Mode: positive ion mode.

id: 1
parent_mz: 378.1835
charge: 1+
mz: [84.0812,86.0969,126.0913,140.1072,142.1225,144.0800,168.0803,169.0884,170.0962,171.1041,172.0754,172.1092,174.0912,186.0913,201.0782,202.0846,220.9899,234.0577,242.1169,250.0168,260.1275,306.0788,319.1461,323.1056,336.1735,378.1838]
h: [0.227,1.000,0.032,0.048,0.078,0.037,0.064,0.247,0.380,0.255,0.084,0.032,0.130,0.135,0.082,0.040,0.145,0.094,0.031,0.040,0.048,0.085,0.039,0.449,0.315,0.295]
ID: Likely formula C19H27N3O3S ([M+H]+, ion C19H28N3O3S+). Confidence 0.96. It comes off at 13.8 min.
Structure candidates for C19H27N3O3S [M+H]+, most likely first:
- CC(=O)NCCCCCNS(=O)(=O)c1cccc2c(N(C)C)cccc12 (in silico) 0.22
- not listed 0.78
Assigned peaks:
- 84.0812 C5H10N+
- 86.0969 C5H12N+
- 140.1072 C8H14NO+
- 142.1225 C8H16NO+
- 169.0884 C12H11N+•
- 170.0962 C12H12N+
- 171.1041 C12H13N+•
- 172.0754 C11H10NO+
- 174.0912 C11H12NO+
- 186.0913 C12H12NO+
- 378.1838 precursor

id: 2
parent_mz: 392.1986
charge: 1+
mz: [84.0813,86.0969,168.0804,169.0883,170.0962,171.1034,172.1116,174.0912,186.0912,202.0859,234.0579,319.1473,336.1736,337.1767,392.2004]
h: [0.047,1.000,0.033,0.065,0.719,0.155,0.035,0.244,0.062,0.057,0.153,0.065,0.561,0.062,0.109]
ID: Likely formula C20H29N3O3S ([M+H]+, ion C20H30N3O3S+). Confidence 1.00. It comes off at 13.8 min.
Structure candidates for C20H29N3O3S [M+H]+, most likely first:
- CCC(=O)NCCCCCNS(=O)(=O)c1cccc2c(N(C)C)cccc12 (in silico) 0.21
- not listed 0.79
Assigned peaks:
- 84.0813 C5H10N+
- 86.0969 C5H12N+
- 170.0962 C12H12N+
- 174.0912 C11H12NO+
- 186.0912 C12H12NO+
- 202.0859 C12H12NO2+
- 234.0579 C12H12NO2S+
- 319.1473 C17H23N2O2S+
- 392.2004 precursor

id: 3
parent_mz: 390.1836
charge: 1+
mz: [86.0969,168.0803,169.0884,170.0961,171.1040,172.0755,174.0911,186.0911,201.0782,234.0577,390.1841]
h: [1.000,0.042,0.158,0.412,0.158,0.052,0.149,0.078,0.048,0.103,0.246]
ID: Likely formula C20H27N3O3S ([M+H]+, ion C20H28N3O3S+). Confidence 0.98. It comes off at 13.8 min.
Structure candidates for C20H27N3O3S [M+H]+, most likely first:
- C=CC(=O)NCCCCCNS(=O)(=O)c1cccc2c(N(C)C)cccc12 (in silico) 0.21
- not listed 0.79
Assigned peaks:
- 86.0969 C5H12N+
- 169.0884 C12H11N+•
- 170.0961 C12H12N+
- 171.1040 C12H13N+•
- 172.0755 C11H10NO+
- 174.0911 C11H12NO+
- 186.0911 C12H12NO+
- 390.1841 precursor

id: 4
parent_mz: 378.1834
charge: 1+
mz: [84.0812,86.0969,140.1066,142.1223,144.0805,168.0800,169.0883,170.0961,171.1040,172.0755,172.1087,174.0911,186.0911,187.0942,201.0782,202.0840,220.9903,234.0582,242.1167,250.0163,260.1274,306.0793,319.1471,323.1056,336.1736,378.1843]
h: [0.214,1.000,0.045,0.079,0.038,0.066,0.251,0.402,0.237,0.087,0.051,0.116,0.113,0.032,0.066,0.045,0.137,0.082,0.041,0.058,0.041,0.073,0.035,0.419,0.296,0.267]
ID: Likely formula C19H27N3O3S ([M+H]+, ion C19H28N3O3S+). Confidence 0.93. It comes off at 13.8 min.
Structure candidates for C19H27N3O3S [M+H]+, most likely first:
- CC(=O)NCCCCCNS(=O)(=O)c1cccc2c(N(C)C)cccc12 (in silico) 0.22
- not listed 0.78
Assigned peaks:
- 84.0812 C5H10N+
- 86.0969 C5H12N+
- 140.1066 C8H14NO+
- 142.1223 C8H16NO+
- 168.0800 C4H14N3O2S+
- 169.0883 C12H11N+•
- 170.0961 C12H12N+
- 171.1040 C12H13N+•
- 172.0755 C11H10NO+
- 174.0911 C11H12NO+
- 186.0911 C12H12NO+
- 234.0582 C12H12NO2S+
- 378.1843 precursor

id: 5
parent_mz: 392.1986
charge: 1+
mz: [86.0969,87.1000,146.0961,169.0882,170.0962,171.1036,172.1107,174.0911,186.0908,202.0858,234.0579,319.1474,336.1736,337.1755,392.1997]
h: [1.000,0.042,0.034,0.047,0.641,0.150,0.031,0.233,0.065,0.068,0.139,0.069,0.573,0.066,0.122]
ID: Likely formula C20H29N3O3S ([M+H]+, ion C20H30N3O3S+). Likely class: Naphthalenes. Confidence 1.00. It comes off at 13.8 min.
Structure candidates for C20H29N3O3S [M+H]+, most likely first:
- CCC(=O)NCCCCCNS(=O)(=O)c1cccc2c(N(C)C)cccc12 (in silico) 0.21
- not listed 0.79
Assigned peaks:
- 86.0969 C5H12N+
- 170.0962 C12H12N+
- 174.0911 C11H12NO+
- 186.0908 C12H12NO+
- 202.0858 C12H12NO2+
- 234.0579 C12H12NO2S+
- 319.1474 C17H23N2O2S+
- 392.1997 precursor

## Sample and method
Source given for the study: environmental samples
Run details: method: carboxylic derivatization
Data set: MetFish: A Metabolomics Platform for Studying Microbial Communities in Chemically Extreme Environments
